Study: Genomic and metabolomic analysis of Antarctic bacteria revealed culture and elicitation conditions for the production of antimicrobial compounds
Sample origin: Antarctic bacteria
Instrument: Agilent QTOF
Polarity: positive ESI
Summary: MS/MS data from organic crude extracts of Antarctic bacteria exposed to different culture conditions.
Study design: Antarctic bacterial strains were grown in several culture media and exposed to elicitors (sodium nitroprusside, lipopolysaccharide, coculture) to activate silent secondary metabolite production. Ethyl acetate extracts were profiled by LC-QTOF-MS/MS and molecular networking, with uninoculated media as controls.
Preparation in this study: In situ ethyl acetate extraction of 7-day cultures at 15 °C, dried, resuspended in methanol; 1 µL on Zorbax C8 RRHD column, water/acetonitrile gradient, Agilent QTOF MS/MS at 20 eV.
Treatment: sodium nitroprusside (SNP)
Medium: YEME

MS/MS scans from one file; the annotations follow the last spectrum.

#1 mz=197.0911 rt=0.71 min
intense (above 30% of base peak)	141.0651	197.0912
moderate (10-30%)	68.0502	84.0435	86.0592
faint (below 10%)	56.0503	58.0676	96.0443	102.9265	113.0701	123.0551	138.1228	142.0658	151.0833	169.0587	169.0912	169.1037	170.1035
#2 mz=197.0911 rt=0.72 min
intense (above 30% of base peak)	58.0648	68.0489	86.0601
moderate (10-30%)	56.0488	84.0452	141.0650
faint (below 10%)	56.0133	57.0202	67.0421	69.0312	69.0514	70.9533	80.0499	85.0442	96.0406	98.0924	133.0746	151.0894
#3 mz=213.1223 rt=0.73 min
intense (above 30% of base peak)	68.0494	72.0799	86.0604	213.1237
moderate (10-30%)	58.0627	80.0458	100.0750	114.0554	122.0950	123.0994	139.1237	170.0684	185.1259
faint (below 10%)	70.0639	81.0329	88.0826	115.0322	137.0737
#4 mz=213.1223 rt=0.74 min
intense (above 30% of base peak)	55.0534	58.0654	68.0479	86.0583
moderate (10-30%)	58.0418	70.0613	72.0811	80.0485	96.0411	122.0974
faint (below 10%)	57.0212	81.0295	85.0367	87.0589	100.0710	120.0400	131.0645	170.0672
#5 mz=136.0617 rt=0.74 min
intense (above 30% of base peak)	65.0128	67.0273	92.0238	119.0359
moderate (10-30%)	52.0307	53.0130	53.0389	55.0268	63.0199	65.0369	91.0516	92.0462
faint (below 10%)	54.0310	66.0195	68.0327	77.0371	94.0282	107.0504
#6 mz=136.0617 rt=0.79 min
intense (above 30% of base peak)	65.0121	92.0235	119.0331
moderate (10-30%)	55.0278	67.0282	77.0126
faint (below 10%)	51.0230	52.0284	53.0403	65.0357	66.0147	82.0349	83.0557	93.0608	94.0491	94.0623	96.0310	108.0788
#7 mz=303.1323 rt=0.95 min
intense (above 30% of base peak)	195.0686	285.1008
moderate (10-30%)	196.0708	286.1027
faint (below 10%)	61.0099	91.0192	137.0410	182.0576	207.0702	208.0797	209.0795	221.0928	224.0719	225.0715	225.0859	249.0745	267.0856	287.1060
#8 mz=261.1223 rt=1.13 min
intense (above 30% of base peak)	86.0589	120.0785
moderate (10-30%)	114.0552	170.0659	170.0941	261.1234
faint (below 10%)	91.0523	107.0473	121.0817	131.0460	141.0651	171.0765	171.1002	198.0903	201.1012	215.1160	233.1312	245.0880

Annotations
1 (197.0911): Composition C9H13N2O3+; not identified further.
Fragment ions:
- m/z 56.0503 C3H6N+
- m/z 68.0502 C4H6N+
- m/z 84.0435 C4H6NO+
- m/z 86.0592 C4H8NO+
- m/z 96.0443 C5H6NO+
- m/z 113.0701 C5H9N2O+
- m/z 123.0551 C6H7N2O+
- m/z 141.0651 C6H9N2O2+
- m/z 169.0587 C7H9N2O3+
- m/z 197.0912 C9H13N2O3+ precursor
Chance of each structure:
- CC=C1NC(=O)C2CC(O)CN2C1=O as [M+H]+ (in silico) (11%)
- O=C1NC(CCO)C(=O)N2CC(O)CC12 as [M+H-H2O]+ (5%)
- something else (84%)
2 (197.0911): Ion C9H13N2O3+, likely [M+H]+ of C9H12N2O3; structure open.
Fragment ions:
- m/z 56.0133 C2H2NO+
- m/z 56.0488 C3H6N+
- m/z 58.0648 C3H8N+
- m/z 68.0489 C4H6N+
- m/z 80.0499 C5H6N+
- m/z 84.0452 C4H6NO+
- m/z 86.0601 C4H8NO+
- m/z 133.0746 C8H9N2+
- m/z 141.0650 C6H9N2O2+
Chance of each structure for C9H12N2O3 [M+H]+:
- C=CCN1C(=O)N2CCCC2(O)C1=O (4%)
- C=CCN1C(=O)C2CC(O)CN2C1=O (in silico) (3%)
- C=CC1NC(=O)C2CC(O)CN2C1=O (in silico) (3%)
- O=C1C2CC(O)CN2C(=O)N1C1CC1 (in silico) (3%)
- something else (87%)
3 (213.1223): Ion C10H17N2O3+, likely [M+H]+ of C10H16N2O3; structure open.
Fragment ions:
- m/z 68.0494 C4H6N+
- m/z 70.0639 C4H8N+
- m/z 72.0799 C4H10N+
- m/z 81.0329 C5H5O+
- m/z 86.0604 C4H8NO+
- m/z 100.0750 C5H10NO+
- m/z 114.0554 C5H8NO2+
- m/z 122.0950 C8H12N+
- m/z 139.1237 C8H15N2+
- m/z 213.1237 C10H17N2O3+ precursor
Chance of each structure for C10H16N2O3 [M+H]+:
- CC(C)C1NC(=O)C2CC(O)CN2C1=O (48%)
- CC(C)C1NC(=O)C2C(O)CCN2C1=O (6%)
- something else (46%)
4 (213.1223): Ion C10H17N2O3+, likely [M+H]+ of C10H16N2O3; structure open.
Fragment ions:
- m/z 55.0534 C4H7+
- m/z 58.0654 C3H8N+
- m/z 68.0479 C4H6N+
- m/z 72.0811 C4H10N+
- m/z 80.0485 C5H6N+
- m/z 86.0583 C4H8NO+
- m/z 122.0974 C8H12N+
Chance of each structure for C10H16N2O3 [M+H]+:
- CC(C)C1NC(=O)C2CC(O)CN2C1=O (49%)
- CC(C)C1NC(=O)C2C(O)CCN2C1=O (10%)
- something else (41%)
5 (136.0617): [M+H]+ of C5H5N5. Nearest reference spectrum Adenine, Nc1nc[nH]c2ncnc1-2; the fit is partial, so an isomer is as likely.
Fragment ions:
- m/z 53.0130 C2HN2+
- m/z 65.0128 C3HN2+
- m/z 67.0273 C3H3N2+
- m/z 92.0238 C4H2N3+
- m/z 119.0359 C5H3N4+
6 (136.0617): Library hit: Adenine; C5H5N5; [M+H]+; Nc1nc[nH]c2ncnc1-2.
Fragment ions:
- m/z 55.0278 C2H3N2+
- m/z 65.0121 C3HN2+
- m/z 67.0282 C3H3N2+
- m/z 77.0126 C4HN2+
- m/z 92.0235 C4H2N3+
7 (303.1323): Best formula C16H18N2O4 as [M+H]+; not identified further.
Fragment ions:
- m/z 225.0859 C10H13N2O4+
8 (261.1223): Ion C14H17N2O3+, likely [M+H]+ of C14H16N2O3; structure open.
Fragment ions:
- m/z 86.0589 C4H8NO+
- m/z 107.0473 C7H7O+
- m/z 114.0552 C5H8NO2+
- m/z 131.0460 C4H7N2O3+
- m/z 141.0651 C6H9N2O2+
- m/z 198.0903 C13H12NO+
- m/z 215.1160 C13H15N2O+
- m/z 261.1234 C14H17N2O3+ precursor
Chance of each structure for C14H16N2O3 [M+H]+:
- cyclo(Phe-4-Hyp), O=C1C(Cc2ccccc2)N=C(O)C2CC(O)CN12 (47%)
- cyclo(-L-Phe-D-6-Hyp), O=C1C(Cc2ccccc2)N=C(O)C2(O)CCCN12 (25%)
- 3S-hydroxylcyclo(S-Pro-S-Phe), O=C1NC(Cc2ccccc2)C(=O)N2C(O)CCC12 (6%)
- something else (22%)
